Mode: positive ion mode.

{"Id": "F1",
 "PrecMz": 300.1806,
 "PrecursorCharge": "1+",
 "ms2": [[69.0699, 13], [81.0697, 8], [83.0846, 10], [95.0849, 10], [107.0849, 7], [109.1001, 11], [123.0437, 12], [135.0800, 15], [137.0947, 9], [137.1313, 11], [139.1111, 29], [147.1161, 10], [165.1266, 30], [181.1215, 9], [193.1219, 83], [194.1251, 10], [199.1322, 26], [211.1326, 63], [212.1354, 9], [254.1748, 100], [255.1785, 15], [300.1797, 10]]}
Ion formula C15H26NO5+; adduct and structure open. (p = 0.98). tR 3.5 min.
Fragment ions: 69.0699 C5H9+; 81.0697 C6H9+; 83.0846 C6H11+; 95.0849 C7H11+; 107.0849 C8H11+; 109.1001 C8H13+; 135.0800 C9H11O+; 137.0947 C9H13O+; 137.1313 C10H17+; 139.1111 C9H15O+; 147.1161 C11H15+; 165.1266 C11H17O+; 181.1215 C11H17O2+; 193.1219 C12H17O2+; 199.1322 C11H19O3+; 211.1326 C12H19O3+ loss of C3H7NO2; 254.1748 C14H24NO3+ loss of CH2O2; 300.1797 C15H26NO5+ precursor

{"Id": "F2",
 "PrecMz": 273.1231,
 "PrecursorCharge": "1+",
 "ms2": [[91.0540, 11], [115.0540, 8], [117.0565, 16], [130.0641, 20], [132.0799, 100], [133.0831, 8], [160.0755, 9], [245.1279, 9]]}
C15H17N2O3+; most likely C15H16N2O3 as [M+H]+. No structure assigned. Likely class: Carboxylic acids and derivatives. (p = 0.99). tR 3.2 min.
Ranked candidates for C15H16N2O3 [M+H]+: CN1C(=O)C2CC(O)CN2C(=O)C1=Cc1ccccc1 (in silico) (0.09); O=C1C2CC(O)CN2C(=O)C2Cc3ccccc3CN12 (0.07); none of these (0.84)
Fragment ions: 91.0540 C7H7+; 115.0540 C9H7+; 117.0565 C8H7N+•; 130.0641 C9H8N+; 132.0799 C9H10N+; 160.0755 C10H10NO+; 245.1279 C14H17N2O2+ loss of CO

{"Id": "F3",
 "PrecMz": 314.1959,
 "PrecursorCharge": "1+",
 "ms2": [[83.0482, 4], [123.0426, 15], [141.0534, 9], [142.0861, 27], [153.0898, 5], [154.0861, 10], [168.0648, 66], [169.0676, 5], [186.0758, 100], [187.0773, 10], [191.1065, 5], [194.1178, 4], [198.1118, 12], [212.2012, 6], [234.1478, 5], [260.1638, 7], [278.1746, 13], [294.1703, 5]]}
C16H28NO5+; most likely C16H27NO5 as [M+H]+. No structure assigned. (p = 0.90). tR 3.7 min.
Fragment ions: 83.0482 C5H7O+; 141.0534 C7H9O3+; 142.0861 C7H12NO2+; 153.0898 C9H13O2+; 154.0861 C8H12NO2+; 168.0648 C8H10NO3+; 186.0758 C8H12NO4+; 198.1118 C10H16NO3+; 234.1478 C14H20NO2+ loss of C2H8O3; 260.1638 C16H22NO2+ loss of 3 H2O; 278.1746 C16H24NO3+ loss of 2 H2O

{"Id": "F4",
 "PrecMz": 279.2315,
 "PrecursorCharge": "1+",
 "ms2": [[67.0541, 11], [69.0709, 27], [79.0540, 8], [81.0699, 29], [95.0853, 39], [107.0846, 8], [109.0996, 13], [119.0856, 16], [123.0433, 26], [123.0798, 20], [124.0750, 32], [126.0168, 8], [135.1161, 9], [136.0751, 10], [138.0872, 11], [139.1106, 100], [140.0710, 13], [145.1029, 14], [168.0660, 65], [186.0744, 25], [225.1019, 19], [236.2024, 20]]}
Ion formula C18H31O2+; adduct and structure open. (p = 0.98). tR 4.9 min.
Fragment ions: 67.0541 C5H7+; 79.0540 C6H7+; 81.0699 C6H9+; 95.0853 C7H11+; 107.0846 C8H11+; 109.0996 C8H13+; 119.0856 C9H11+; 135.1161 C10H15+; 139.1106 C9H15O+

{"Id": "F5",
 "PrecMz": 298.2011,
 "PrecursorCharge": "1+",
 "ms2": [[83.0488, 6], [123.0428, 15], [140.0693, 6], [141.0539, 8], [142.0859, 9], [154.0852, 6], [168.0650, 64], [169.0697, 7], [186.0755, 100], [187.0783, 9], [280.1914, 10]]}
C16H28NO4+; most likely C16H27NO4 as [M+H]+. No structure assigned. (p = 0.95). tR 5.6 min.
Fragment ions: 83.0488 C5H7O+; 140.0693 C7H10NO2+; 141.0539 C7H9O3+; 142.0859 C7H12NO2+; 154.0852 C8H12NO2+; 168.0650 C8H10NO3+; 186.0755 C8H12NO4+

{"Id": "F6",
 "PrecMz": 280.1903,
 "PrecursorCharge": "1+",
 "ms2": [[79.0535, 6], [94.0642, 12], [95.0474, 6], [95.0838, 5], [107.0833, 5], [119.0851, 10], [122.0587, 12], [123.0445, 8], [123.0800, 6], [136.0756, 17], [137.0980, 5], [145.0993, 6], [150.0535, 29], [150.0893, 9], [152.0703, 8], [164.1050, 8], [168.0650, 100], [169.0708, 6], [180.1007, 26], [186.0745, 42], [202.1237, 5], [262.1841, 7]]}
C16H26NO3+; most likely C16H25NO3 as [M+H]+. No structure assigned. (p = 0.91). tR 5.2 min.
Fragment ions: 79.0535 C6H7+; 94.0642 C6H8N+; 119.0851 C9H11+; 122.0587 C7H8NO+; 136.0756 C8H10NO+; 150.0535 C8H8NO2+; 152.0703 C8H10NO2+; 168.0650 C8H10NO3+; 180.1007 C10H14NO2+

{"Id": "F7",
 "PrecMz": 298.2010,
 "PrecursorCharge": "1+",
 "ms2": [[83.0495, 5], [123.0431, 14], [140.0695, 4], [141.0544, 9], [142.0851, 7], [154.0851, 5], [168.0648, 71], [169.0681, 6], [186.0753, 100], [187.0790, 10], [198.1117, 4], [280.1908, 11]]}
C16H28NO4+; most likely C16H27NO4 as [M+H]+. No structure assigned. (p = 0.96). tR 4.9 min.
Fragment ions: 83.0495 C5H7O+; 140.0695 C7H10NO2+; 141.0544 C7H9O3+; 142.0851 C7H12NO2+; 154.0851 C8H12NO2+; 168.0648 C8H10NO3+; 186.0753 C8H12NO4+; 198.1117 C10H16NO3+

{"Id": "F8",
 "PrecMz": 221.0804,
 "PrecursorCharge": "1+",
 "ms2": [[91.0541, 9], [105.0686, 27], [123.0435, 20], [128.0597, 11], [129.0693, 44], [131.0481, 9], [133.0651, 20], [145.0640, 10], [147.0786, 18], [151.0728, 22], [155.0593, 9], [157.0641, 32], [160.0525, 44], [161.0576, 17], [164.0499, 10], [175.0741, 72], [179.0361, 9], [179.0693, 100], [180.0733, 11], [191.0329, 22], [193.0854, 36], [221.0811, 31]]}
Ion formula C12H13O4+; adduct and structure open. (p = 1.00). tR 3.3 min.
Fragment ions: 91.0541 C7H7+; 105.0686 C8H9+; 129.0693 C10H9+ loss of C2H4O4; 131.0481 C9H7O+ loss of C3H6O3; 145.0640 C10H9O+ loss of C2H4O3; 157.0641 C11H9O+ loss of CH2O2 + H2O; 175.0741 C11H11O2+ loss of CH2O2; 179.0693 C10H11O3+ loss of C2H2O; 191.0329 C10H7O4+ loss of C2H6; 193.0854 C11H13O3+ loss of CO; 221.0811 C12H13O4+ precursor

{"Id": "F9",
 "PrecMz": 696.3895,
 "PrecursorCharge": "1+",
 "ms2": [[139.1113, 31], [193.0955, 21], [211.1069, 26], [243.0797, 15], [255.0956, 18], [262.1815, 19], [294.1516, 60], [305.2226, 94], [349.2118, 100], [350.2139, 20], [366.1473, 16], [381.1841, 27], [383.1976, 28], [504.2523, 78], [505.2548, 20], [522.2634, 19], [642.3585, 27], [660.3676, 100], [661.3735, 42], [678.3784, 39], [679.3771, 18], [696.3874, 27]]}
Ion C41H51FN5O4+; neutral C41H50FN5O4, RDBE 19; structure open. tR 5.1 min.
Fragment ions: 139.1113 C9H15O+; 193.0955 C10H13N2O2+; 255.0956 C9H13N5O4+•; 262.1815 C16H23FN2+•; 294.1516 C19H19FN2+•; 305.2226 C15H30FN2O3+; 349.2118 C19H29N2O4+; 383.1976 C27H27O2+; 642.3585 C41H45FN5O+ loss of 3 H2O; 660.3676 C41H47FN5O2+ loss of 2 H2O; 678.3784 C41H49FN5O3+ loss of H2O; 696.3874 C41H51FN5O4+ precursor

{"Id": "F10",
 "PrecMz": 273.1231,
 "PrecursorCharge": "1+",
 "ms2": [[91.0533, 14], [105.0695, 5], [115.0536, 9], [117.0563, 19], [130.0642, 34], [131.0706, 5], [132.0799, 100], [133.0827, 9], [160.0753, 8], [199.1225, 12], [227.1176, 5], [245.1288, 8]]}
C15H17N2O3+; most likely C15H16N2O3 as [M+H]+. No structure assigned. Likely class: Carboxylic acids and derivatives. (p = 0.98). tR 3.2 min.
Ranked candidates for C15H16N2O3 [M+H]+: CN1C(=O)C2CC(O)CN2C(=O)C1=Cc1ccccc1 (in silico) (0.09); O=C1C2CC(O)CN2C(=O)C2Cc3ccccc3CN12 (0.07); none of these (0.84)
Fragment ions: 91.0533 C7H7+; 105.0695 C8H9+; 115.0536 C9H7+; 117.0563 C8H7N+•; 130.0642 C9H8N+; 132.0799 C9H10N+; 160.0753 C10H10NO+; 199.1225 C13H15N2+ loss of C2H2O3; 227.1176 C14H15N2O+ loss of CH2O2

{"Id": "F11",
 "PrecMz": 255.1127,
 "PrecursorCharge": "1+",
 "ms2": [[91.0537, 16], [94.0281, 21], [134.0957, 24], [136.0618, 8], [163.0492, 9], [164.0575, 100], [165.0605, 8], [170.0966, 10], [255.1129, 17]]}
C15H15N2O2+; most likely C15H14N2O2 as [M+H]+. No structure assigned. (p = 0.91). tR 3.6 min.
Ranked candidates for C15H14N2O2 [M+H]+: CN1C(=O)c2cccn2C(=O)C1Cc1ccccc1 (in silico) (0.19); none of these (0.81)
Fragment ions: 91.0537 C7H7+; 94.0281 C5H4NO+; 134.0957 C9H12N+; 163.0492 C8H7N2O2+ loss of C7H8; 164.0575 C8H8N2O2+•; 170.0966 C12H12N+ loss of C3H3NO2; 255.1129 C15H15N2O2+ precursor

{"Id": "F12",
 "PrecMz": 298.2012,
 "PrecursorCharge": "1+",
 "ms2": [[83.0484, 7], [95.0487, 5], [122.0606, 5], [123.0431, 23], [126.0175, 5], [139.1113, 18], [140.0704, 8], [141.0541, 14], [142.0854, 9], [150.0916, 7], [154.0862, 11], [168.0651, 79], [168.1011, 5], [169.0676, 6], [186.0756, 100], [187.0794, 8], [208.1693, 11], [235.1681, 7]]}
C16H28NO4+; most likely C16H27NO4 as [M+H]+. No structure assigned. (p = 0.94). tR 4.3 min.
Fragment ions: 83.0484 C5H7O+; 95.0487 C6H7O+; 126.0175 C5H4NO3+; 139.1113 C9H15O+; 140.0704 C7H10NO2+; 141.0541 C7H9O3+; 142.0854 C7H12NO2+; 154.0862 C8H12NO2+; 168.0651 C8H10NO3+; 168.1011 C9H14NO2+; 186.0756 C8H12NO4+; 208.1693 C13H22NO+ loss of C3H6O3; 235.1681 C15H23O2+ loss of CH5NO2

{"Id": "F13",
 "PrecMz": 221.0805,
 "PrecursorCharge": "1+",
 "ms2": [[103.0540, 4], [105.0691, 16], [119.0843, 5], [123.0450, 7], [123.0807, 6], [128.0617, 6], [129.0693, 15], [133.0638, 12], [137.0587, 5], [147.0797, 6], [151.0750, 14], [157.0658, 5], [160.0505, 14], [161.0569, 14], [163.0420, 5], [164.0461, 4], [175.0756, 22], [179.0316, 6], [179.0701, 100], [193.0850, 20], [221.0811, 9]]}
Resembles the [M+H-H2O]+ spectrum of 7,8-dihydroxy-3,5,7-trimethyl-8H-isochromen-6-one (CC1=CC2=C(C)C(=O)C(C)(O)C(O)C2=CO1, m/z 205.0859); the precursor differs by +O. That gives C12H13O4+. The formula is firmer than the structure. tR 3.3 min.
Fragment ions: 103.0540 C8H7+; 105.0691 C8H9+; 119.0843 C9H11+; 129.0693 C10H9+ loss of C2H4O4; 133.0638 C9H9O+ loss of C3H4O3; 137.0587 C8H9O2+ loss of C4H4O2; 147.0797 C10H11O+ loss of C2H2O3; 151.0750 C9H11O2+ loss of C3H2O2; 160.0505 C10H8O2+•; 179.0701 C10H11O3+ loss of C2H2O; 193.0850 C11H13O3+ loss of CO; 221.0811 C12H13O4+ precursor

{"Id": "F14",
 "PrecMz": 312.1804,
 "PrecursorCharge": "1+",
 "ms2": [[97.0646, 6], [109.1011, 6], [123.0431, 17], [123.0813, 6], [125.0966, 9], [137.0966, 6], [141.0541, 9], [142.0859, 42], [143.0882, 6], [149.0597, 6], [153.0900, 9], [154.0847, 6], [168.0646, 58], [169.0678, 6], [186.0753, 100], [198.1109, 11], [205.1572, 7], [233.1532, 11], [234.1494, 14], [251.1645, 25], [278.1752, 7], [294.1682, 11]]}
C16H26NO5+; most likely C16H25NO5 as [M+H]+. No structure assigned. (p = 0.84). tR 3.8 min.
Fragment ions: 97.0646 C6H9O+; 109.1011 C8H13+; 141.0541 C7H9O3+; 142.0859 C7H12NO2+; 149.0597 C9H9O2+; 153.0900 C9H13O2+; 154.0847 C8H12NO2+; 168.0646 C8H10NO3+; 186.0753 C8H12NO4+; 198.1109 C10H16NO3+; 205.1572 C14H21O+; 233.1532 C15H21O2+ loss of CH5NO3; 294.1682 C16H24NO4+ loss of H2O

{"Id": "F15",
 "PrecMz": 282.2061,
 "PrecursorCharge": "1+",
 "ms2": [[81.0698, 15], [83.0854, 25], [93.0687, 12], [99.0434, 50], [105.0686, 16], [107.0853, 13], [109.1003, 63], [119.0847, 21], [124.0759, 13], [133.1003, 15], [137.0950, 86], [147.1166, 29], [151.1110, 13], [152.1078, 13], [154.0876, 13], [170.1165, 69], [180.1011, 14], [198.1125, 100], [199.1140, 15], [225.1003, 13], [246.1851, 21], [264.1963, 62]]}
Ion formula C16H28NO3+; adduct and structure open. (p = 0.99). tR 4.3 min.
Fragment ions: 81.0698 C6H9+; 83.0854 C6H11+; 93.0687 C7H9+; 99.0434 C5H7O2+; 105.0686 C8H9+; 107.0853 C8H11+; 109.1003 C8H13+; 119.0847 C9H11+; 124.0759 C7H10NO+; 133.1003 C10H13+; 137.0950 C9H13O+; 147.1166 C11H15+; 151.1110 C10H15O+; 170.1165 C9H16NO2+; 180.1011 C10H14NO2+; 198.1125 C10H16NO3+ loss of C6H12; 246.1851 C16H24NO+ loss of 2 H2O

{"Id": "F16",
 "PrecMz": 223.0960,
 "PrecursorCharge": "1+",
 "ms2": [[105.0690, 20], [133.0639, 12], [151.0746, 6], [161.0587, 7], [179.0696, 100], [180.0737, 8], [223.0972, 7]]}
C12H15O4+; most likely C12H14O4 as [M+H]+. No structure assigned. (p = 0.95). tR 3.4 min.
Fragment ions: 105.0690 C8H9+; 133.0639 C9H9O+ loss of C3H6O3; 151.0746 C9H11O2+ loss of C3H4O2; 161.0587 C10H9O2+ loss of C2H6O2; 179.0696 C10H11O3+ loss of C2H4O; 223.0972 C12H15O4+ precursor

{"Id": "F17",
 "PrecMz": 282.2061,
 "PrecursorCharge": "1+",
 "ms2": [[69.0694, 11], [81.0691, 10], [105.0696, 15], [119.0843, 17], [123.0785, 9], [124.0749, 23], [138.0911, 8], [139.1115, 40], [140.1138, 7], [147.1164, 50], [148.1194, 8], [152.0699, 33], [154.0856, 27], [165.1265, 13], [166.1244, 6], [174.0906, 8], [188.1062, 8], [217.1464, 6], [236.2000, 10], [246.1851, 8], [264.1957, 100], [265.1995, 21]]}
C16H28NO3+; most likely C16H27NO3 as [M+H]+. No structure assigned. (p = 0.92). tR 4.8 min.
Fragment ions: 69.0694 C5H9+; 81.0691 C6H9+; 105.0696 C8H9+; 119.0843 C9H11+; 124.0749 C7H10NO+; 138.0911 C8H12NO+; 139.1115 C9H15O+; 147.1164 C11H15+; 152.0699 C8H10NO2+; 154.0856 C8H12NO2+; 165.1265 C11H17O+; 236.2000 C15H26NO+ loss of CH2O2; 246.1851 C16H24NO+ loss of 2 H2O; 264.1957 C16H26NO2+ loss of H2O

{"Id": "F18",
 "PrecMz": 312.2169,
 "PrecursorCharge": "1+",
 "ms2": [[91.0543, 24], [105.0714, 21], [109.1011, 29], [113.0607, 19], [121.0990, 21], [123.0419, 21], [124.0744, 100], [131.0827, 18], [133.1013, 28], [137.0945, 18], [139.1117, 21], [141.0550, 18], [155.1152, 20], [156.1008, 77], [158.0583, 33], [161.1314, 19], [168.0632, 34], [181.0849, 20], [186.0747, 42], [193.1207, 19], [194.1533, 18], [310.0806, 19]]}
Ion formula C17H30NO4+; adduct and structure open. (p = 0.98). tR 4.2 min.
Fragment ions: 91.0543 C7H7+; 109.1011 C8H13+; 133.1013 C10H13+; 137.0945 C9H13O+; 139.1117 C9H15O+; 156.1008 C8H14NO2+; 158.0583 C10H8NO+; 161.1314 C12H17+; 181.0849 C10H13O3+; 186.0747 C8H12NO4+; 193.1207 C12H17O2+; 194.1533 C12H20NO+

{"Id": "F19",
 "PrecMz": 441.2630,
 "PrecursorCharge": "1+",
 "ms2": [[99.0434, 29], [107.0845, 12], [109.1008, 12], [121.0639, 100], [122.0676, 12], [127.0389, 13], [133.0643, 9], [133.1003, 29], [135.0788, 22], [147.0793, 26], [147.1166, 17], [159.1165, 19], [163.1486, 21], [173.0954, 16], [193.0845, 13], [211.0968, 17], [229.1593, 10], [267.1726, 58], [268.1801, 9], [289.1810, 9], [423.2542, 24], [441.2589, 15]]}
C27H37O5+; most likely C27H36O5 as [M+H]+. No structure assigned. Likely class: Steroids and steroid derivatives. (p = 0.95). tR 4.7 min.
Ranked candidates for C27H36O5 [M+H]+: CC1CC(O)C2(OC1=O)OC1CC3C4CCC5=CC(=O)C=CC5(C)C4CCC3(C)C1C2C (0.21); none of these (0.79)
Fragment ions: 99.0434 C5H7O2+; 107.0845 C8H11+; 109.1008 C8H13+; 121.0639 C8H9O+; 127.0389 C6H7O3+; 133.0643 C9H9O+; 133.1003 C10H13+; 135.0788 C9H11O+; 147.0793 C10H11O+; 147.1166 C11H15+; 159.1165 C12H15+; 173.0954 C12H13O+; 193.0845 C11H13O3+; 267.1726 C19H23O+; 441.2589 C27H37O5+ precursor

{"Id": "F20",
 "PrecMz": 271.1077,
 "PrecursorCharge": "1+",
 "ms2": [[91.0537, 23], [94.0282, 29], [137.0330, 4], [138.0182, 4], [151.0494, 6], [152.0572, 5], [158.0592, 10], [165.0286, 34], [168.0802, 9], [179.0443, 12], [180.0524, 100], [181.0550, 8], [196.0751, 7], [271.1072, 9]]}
C15H15N2O3+; most likely C15H14N2O3 as [M+H]+. No structure assigned. (p = 1.00). tR 3.3 min.
Ranked candidates for C15H14N2O3 [M+H]+: CN1C(=O)c2cccn2C(=O)C1(O)Cc1ccccc1 (in silico) (0.12); none of these (0.88)
Fragment ions: 91.0537 C7H7+; 94.0282 C5H4NO+; 137.0330 C6H5N2O2+; 138.0182 C6H4NO3+; 151.0494 C7H7N2O2+; 158.0592 C10H8NO+; 165.0286 C7H5N2O3+; 168.0802 C12H10N+; 179.0443 C8H7N2O3+ loss of C7H8; 180.0524 C8H8N2O3+•; 196.0751 C13H10NO+ loss of C2H5NO2; 271.1072 C15H15N2O3+ precursor

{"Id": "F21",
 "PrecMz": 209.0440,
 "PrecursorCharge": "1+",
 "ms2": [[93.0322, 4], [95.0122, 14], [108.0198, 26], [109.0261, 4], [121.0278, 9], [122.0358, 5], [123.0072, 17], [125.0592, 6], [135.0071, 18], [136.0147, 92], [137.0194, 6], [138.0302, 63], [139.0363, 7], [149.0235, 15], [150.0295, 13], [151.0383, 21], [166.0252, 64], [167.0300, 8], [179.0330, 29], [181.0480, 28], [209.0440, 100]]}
Ion formula C10H9O5+; adduct and structure open. (p = 1.00). tR 3.8 min.
Fragment ions: 93.0322 C6H5O+; 95.0122 C5H3O2+; 108.0198 C6H4O2+•; 121.0278 C7H5O2+ loss of C3H4O3; 125.0592 C7H9O2+ loss of C3O3; 136.0147 C7H4O3+•; 138.0302 C7H6O3+•; 149.0235 C8H5O3+ loss of C2H4O2; 150.0295 C8H6O3+•; 151.0383 C8H7O3+ loss of C2H2O2; 166.0252 C8H6O4+•; 179.0330 C9H7O4+ loss of CH2O; 181.0480 C9H9O4+ loss of CO; 209.0440 C10H9O5+ precursor

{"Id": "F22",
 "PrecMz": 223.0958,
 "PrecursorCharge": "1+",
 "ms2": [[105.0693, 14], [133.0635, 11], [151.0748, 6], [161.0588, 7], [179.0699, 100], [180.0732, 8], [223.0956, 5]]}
C12H15O4+; most likely C12H14O4 as [M+H]+. No structure assigned. (p = 0.95). tR 3.4 min.
Fragment ions: 105.0693 C8H9+; 133.0635 C9H9O+ loss of C3H6O3; 151.0748 C9H11O2+ loss of C3H4O2; 161.0588 C10H9O2+ loss of C2H6O2; 179.0699 C10H11O3+ loss of C2H4O; 223.0956 C12H15O4+ precursor

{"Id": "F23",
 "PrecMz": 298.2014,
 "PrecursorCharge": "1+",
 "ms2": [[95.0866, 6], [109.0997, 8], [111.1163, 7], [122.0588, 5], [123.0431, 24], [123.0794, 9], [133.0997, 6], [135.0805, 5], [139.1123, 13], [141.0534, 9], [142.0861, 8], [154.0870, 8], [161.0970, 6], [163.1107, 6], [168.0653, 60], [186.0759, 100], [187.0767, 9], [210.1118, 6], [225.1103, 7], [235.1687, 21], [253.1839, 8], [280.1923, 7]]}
C16H28NO4+; most likely C16H27NO4 as [M+H]+. No structure assigned. (p = 0.92). tR 4.8 min.
Fragment ions: 109.0997 C8H13+; 111.1163 C8H15+; 122.0588 C7H8NO+; 133.0997 C10H13+; 135.0805 C9H11O+; 141.0534 C7H9O3+; 142.0861 C7H12NO2+; 163.1107 C11H15O+; 168.0653 C8H10NO3+; 186.0759 C8H12NO4+; 210.1118 C11H16NO3+ loss of C5H12O; 225.1103 C12H17O4+ loss of C4H11N; 235.1687 C15H23O2+ loss of CH5NO2

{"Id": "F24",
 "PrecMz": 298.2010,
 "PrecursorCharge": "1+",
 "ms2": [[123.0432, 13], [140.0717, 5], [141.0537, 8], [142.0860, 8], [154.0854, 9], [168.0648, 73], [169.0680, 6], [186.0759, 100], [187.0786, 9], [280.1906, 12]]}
C16H28NO4+; most likely C16H27NO4 as [M+H]+. No structure assigned. (p = 0.95). tR 5.5 min.
Fragment ions: 141.0537 C7H9O3+; 142.0860 C7H12NO2+; 154.0854 C8H12NO2+; 168.0648 C8H10NO3+; 186.0759 C8H12NO4+; 280.1906 C16H26NO3+ loss of H2O

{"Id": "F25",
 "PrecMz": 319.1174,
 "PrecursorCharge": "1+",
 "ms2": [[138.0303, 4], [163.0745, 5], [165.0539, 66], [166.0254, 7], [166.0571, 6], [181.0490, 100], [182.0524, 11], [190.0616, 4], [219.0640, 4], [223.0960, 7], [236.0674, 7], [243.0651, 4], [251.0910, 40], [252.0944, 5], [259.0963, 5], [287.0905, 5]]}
Putatively Dechlorogriseofulvin (C17H18O6, [M+H]+): COC1=CC(=O)CC(C)C12Oc1cc(OC)cc(OC)c1C2=O. Class: Organoheterocyclic compounds > Benzofurans. tR 3.8 min.
Fragment ions: 163.0745 C10H11O2+; 165.0539 C9H9O3+; 181.0490 C9H9O4+; 219.0640 C12H11O4+; 223.0960 C12H15O4+ loss of C5H4O2; 243.0651 C14H11O4+ loss of C3H8O2; 251.0910 C13H15O5+ loss of C4H4O; 259.0963 C15H15O4+ loss of C2H4O2; 287.0905 C16H15O5+ loss of CH4O

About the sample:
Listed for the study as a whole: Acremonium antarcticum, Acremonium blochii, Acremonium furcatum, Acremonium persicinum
Acquired on: impact HD
Preparation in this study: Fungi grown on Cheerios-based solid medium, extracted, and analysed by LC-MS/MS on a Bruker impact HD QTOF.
Medium: Cheerios-based medium
Material: fungal culture extract
Dataset: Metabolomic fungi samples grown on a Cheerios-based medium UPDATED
Tags: Metabolomic, fungi, Microbes, Cheerios
Repository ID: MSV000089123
